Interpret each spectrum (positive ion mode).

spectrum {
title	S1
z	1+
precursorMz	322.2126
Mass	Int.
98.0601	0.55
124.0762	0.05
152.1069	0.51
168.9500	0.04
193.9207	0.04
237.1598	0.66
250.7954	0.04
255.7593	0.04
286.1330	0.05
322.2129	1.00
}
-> C17H28N3O3+; most likely C17H27N3O3 as [M+H]+. No structure assigned. RT 152 s.

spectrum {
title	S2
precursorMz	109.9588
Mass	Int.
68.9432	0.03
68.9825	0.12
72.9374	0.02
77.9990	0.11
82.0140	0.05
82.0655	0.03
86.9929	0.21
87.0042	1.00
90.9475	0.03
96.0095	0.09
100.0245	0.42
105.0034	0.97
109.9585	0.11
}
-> No confident match or formula. RT 20 s.

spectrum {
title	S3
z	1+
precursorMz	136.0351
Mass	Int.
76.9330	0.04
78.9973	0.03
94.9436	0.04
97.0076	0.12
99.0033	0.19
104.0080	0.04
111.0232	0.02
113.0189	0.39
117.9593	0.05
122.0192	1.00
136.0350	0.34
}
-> Not annotated. RT 21 s.

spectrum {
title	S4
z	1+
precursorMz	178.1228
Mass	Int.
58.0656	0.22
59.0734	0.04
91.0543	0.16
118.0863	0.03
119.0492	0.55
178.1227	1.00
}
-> Fragment formulas: 119.0492 C8H7O+, 91.0543 C7H7+, 58.0656 C3H8N+. Composition C11H16NO+; not identified further. Likely class: Benzene and substituted derivatives. RT 17 s.
Structure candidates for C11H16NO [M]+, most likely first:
- 0.34 (3-formylphenyl)methyl-trimethylazanium, C[N+](C)(C)Cc1cccc(C=O)c1
- 0.27 (2-formylphenyl)methyl-trimethylazanium, C[N+](C)(C)Cc1ccccc1C=O
- 0.16 trimethyl(phenacyl)azanium, C[N+](C)(C)CC(=O)c1ccccc1
- 0.04 (4-formylphenyl)methyl-trimethylazanium, C[N+](C)(C)Cc1ccc(C=O)cc1
- 0.19 something else

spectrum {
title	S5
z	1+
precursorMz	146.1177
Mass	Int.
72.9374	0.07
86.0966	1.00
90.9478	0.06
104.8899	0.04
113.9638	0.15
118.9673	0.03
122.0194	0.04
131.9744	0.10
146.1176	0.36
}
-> Composition C7H16NO2+; not identified further. Likely class: Carboxylic acids and derivatives. RT 19 s.

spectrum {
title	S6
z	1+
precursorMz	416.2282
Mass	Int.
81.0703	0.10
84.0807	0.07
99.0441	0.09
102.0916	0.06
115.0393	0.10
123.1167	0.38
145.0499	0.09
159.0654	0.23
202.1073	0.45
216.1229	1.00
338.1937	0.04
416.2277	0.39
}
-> C20H34NO8+; most likely C20H33NO8 as [M+H]+. No structure assigned. RT 163 s.

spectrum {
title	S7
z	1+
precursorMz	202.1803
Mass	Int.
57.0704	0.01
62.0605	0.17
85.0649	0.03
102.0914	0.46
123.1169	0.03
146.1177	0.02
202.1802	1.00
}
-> [M+H]+, C11H23NO2, CC1(C)CC(O)CC(C)(C)N1CCO, 4-Hydroxy-1-(2-hydroxyethyl)-2,2,6,6-tetramethylpiperidine [level 2]. RT 21 s.

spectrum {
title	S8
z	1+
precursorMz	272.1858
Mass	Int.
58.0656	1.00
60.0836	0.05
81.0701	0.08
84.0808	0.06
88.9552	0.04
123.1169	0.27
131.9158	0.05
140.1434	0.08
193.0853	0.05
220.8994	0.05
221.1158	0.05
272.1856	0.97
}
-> Peaks explained: 140.1434 C9H18N+, 123.1169 C9H15+, 81.0701 C6H9+, 58.0656 C3H8N+. C14H26NO4+; most likely C14H25NO4 as [M+H]+. No structure assigned. Likely class: Fatty Acyls. RT 136 s.
Structure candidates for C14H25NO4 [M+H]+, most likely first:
- 0.25 COC(=O)CCC(=O)OC1CC(C)(C)NC(C)(C)C1
- 0.23 CC1(C)CC(OC(=O)CCCC(=O)O)CC(C)(C)N1
- 0.04 CC(CC(=O)OC1CC(C)(C)NC(C)(C)C1)C(=O)O
- 0.48 something else

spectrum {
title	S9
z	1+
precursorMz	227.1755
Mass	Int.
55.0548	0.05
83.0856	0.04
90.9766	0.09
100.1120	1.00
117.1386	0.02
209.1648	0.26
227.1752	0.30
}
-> Fragment formulas: 209.1648 C12H21N2O+, 100.1120 C6H14N+, 55.0548 C4H7+. Composition C12H23N2O2+; not identified further. RT 74 s.

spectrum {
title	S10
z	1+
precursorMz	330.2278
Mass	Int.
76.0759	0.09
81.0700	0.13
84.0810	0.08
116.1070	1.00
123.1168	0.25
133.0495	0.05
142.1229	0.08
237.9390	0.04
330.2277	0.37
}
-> Main product ions: 123.1168 C9H15+, 116.1070 C6H14NO+, 81.0700 C6H9+, 76.0759 C3H10NO+. C17H32NO5+; most likely C17H31NO5 as [M+H]+. No structure assigned. Likely class: Fatty Acyls. RT 158 s.
Structure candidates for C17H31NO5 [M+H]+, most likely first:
- 0.09 COCCN1C(C)(C)CC(OC(=O)CCCC(=O)O)CC1(C)C (in silico)
- 0.06 COCCN1C(C)(C)CC(OC(=O)CCC(=O)OC)CC1(C)C (in silico)
- 0.85 something else

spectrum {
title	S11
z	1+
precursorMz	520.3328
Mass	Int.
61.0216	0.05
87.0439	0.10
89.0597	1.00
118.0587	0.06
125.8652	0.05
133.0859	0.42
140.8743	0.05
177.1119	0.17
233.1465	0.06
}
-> [M+NH4]+ of C22H46O12: undecaethylene glycol, OCCOCCOCCOCCOCCOCCOCCOCCOCCOCCOCCO. Likely class: Organooxygen compounds. RT 174 s.
Structure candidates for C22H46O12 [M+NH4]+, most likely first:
- 0.94 undecaethylene glycol, OCCOCCOCCOCCOCCOCCOCCOCCOCCOCCOCCO
- 0.06 something else

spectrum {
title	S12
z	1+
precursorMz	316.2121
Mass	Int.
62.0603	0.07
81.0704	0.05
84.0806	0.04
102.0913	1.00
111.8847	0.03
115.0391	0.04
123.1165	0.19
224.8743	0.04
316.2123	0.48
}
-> Fragments: 123.1165 C9H15+, 102.0913 C5H12NO+, 62.0603 C2H8NO+. C16H30NO5+; most likely C16H29NO5 as [M+H]+. No structure assigned. Likely class: Fatty Acyls. RT 121 s.
Structure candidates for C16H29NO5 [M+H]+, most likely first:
- 0.11 COC(=O)CCC(=O)OCCN1C(C)(C)CC(O)CC1(C)C
- 0.03 CC1(C)CC(OC(=O)CCCC(=O)O)CC(C)(C)N1CCO (in silico)
- 0.03 COC(=O)CCC(=O)OC1CC(C)(C)N(CCO)C(C)(C)C1 (in silico)
- 0.83 something else

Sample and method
Acquired on: Q Exactive
Study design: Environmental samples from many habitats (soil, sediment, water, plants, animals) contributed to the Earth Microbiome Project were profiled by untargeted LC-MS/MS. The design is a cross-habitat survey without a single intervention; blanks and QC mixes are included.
Run details: run type: blank; method: C18 reversed-phase, positive mode, Q Exactive DDA
Title: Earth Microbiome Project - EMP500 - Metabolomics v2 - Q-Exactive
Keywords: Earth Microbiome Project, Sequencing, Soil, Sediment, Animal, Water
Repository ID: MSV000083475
